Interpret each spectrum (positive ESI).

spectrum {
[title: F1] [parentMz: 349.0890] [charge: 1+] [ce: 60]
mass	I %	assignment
65.039	7	C5H5+
85.882	8
91.054	11	C7H7+
95.948	8
123.044	10	C7H7O2+
183.162	10
187.037	9	C9H8NaO3+
349.089	100	C15H18NaO8+ (precursor)
}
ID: Ion C15H18NaO8+, likely [M+Na]+ of C15H18O8; structure open. Likely class: Organooxygen compounds. Another ion of the same compound would help confirm this. Retention 4.1 min.

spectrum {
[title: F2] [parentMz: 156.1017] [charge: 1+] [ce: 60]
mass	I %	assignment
55.054	7	C4H7+
57.034	6	C3H5O+
65.039	5	C5H5+
67.054	9	C5H7+
68.049	4	C4H6N+
69.070	13	C5H9+
72.081	4
79.054	8	C6H7+
80.049	5	C5H6N+
81.070	9	C6H9+
82.065	16	C5H8N+
83.049	5	C5H7O+
91.054	7	C7H7+
92.049	5	C6H6N+
93.070	12	C7H9+
94.065	6	C6H8N+
95.049	6	C6H7O+
95.073	11
95.085	8	C7H11+
96.044	35	C5H6NO+
96.081	12	C6H10N+
97.052	37
97.065	8	C6H9O+
100.076	8	C5H10NO+
105.045	6
108.081	5	C7H10N+
109.065	7	C7H9O+
110.060	100	C6H8NO+
110.096	25	C7H12N+
111.080	5	C7H11O+
120.081	5	C8H10N+
123.068	5
125.083	17
126.091	44	C7H12NO+
138.091	88	C8H12NO+
156.102	98	C8H14NO2+ (precursor)
}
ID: Ion C8H14NO2+, likely [M+H]+ of C8H13NO2; structure open. Retention 4.1 min.

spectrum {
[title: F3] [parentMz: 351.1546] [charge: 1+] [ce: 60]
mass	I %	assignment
91.054	3	C7H7+
120.081	7	C8H10N+
171.091	3	C11H11N2+
175.087	4	C10H11N2O+
185.071	4	C11H9N2O+
185.107	5	C12H13N2+
198.079	2
199.087	42	C12H11N2O+
200.094	44	C12H12N2O+•
201.102	35	C12H13N2O+
212.094	5	C13H12N2O+•
213.102	37	C13H13N2O+
214.109	12	C13H14N2O+•
215.118	28	C13H15N2O+
216.124	4
217.097	4	C12H13N2O2+
219.112	16	C12H15N2O2+
225.103	4	C14H13N2O+
226.109	7	C14H14N2O+•
227.082	3
227.118	5	C14H15N2O+
228.125	6	C14H16N2O+•
231.113	5	C13H15N2O2+
241.097	6	C14H13N2O2+
241.134	7	C15H17N2O+
242.105	17	C14H14N2O2+•
256.120	3
259.108	3	C14H15N2O3+
260.116	5	C14H16N2O3+•
269.128	5	C16H17N2O2+
277.118	3	C14H17N2O4+
297.123	8	C17H17N2O3+
300.111	3
315.134	15	C17H19N2O4+
333.144	39	C17H21N2O5+
351.155	100	C17H23N2O6+ (precursor)
}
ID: Ion C17H23N2O6+, likely [M+H]+ of C17H22N2O6; structure open. Retention 4.1 min.

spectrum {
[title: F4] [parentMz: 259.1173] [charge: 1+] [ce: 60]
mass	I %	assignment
65.039	3
67.054	3
78.046	25	C6H6+•
79.054	3
81.033	9	C5H5O+
94.995	3
95.049	15	C6H7O+
96.057	3
105.033	12	C7H5O+
105.044	6
106.041	14	C7H6O+•
109.028	12	C6H5O2+
111.044	3
114.091	4
122.036	6
123.044	27	C7H7O2+
124.052	6
125.023	8	C6H5O3+
127.039	6	C6H7O3+
127.075	4
134.036	11	C8H6O2+•
137.023	6	C7H5O3+
138.031	10	C7H6O3+•
139.039	4	C7H7O3+
140.047	18	C7H8O3+•
141.000	13
141.054	11	C7H9O3+
151.039	8
152.046	10
153.054	5	C8H9O3+
155.034	4	C7H7O4+
155.070	11	C8H11O3+
167.070	100	C9H11O3+
168.995	8
170.057	69	C8H10O4+•
213.021	5
}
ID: Ion C12H19O6+, likely [M+H]+ of C12H18O6; structure open. Retention 4.1 min.
Ranked candidates for C12H18O6 [M+H]+: 3-[4-(hydroxymethyl)-2,6-dimethoxyphenoxy]propane-1,2-diol, COc1cc(CO)cc(OC)c1OCC(O)CO (28%); [4-methoxy-3,5-bis(methoxymethoxy)phenyl]methanol, COCOc1cc(CO)cc(OCOC)c1OC (4%); COc1cc(CO)cc(OC)c1OC(CO)CO (in silico) (3%); not listed (65%)

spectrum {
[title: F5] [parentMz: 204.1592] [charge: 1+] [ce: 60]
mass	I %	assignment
55.054	6	C4H7+
55.935	10
59.049	20	C3H7O+
65.039	2
67.054	16	C5H7+
69.034	2
69.070	6	C5H9+
77.038	3
79.054	17	C6H7+
81.070	43	C6H9+
91.054	52	C7H7+
91.955	3
93.070	61	C7H9+
95.049	11	C6H7O+
95.085	6	C7H11+
97.065	3
105.045	13
105.070	32	C8H9+
107.085	100	C8H11+
109.065	18	C7H9O+
109.101	12	C8H13+
114.055	3
114.971	5
117.070	2
119.060	5
121.101	3
123.081	8	C8H11O+
123.117	25	C9H15+
128.951	3
133.101	36	C10H13+
150.127	2
151.112	64	C10H15O+
151.988	2
172.952	3
186.149	3
187.820	2
}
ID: Ion C10H22NO3+, likely [M+NH4]+ of C10H18O3; structure open. Likely class: Prenol lipids. Retention 4.1 min.

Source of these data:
Sample origin: Quercus ilex
MS platform: Thermo Q Exactive Orbitrap
Study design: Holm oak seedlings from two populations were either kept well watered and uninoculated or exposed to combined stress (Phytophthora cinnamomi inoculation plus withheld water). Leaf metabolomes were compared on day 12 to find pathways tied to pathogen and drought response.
Sample: method: positive mode; treatment: control (watered, not inoculated); material: leaf; time: day 12; chromatography: Reversed phase; ACQUITY UPLC BEH C18 (100 x 2.1mm,1.7um)
Data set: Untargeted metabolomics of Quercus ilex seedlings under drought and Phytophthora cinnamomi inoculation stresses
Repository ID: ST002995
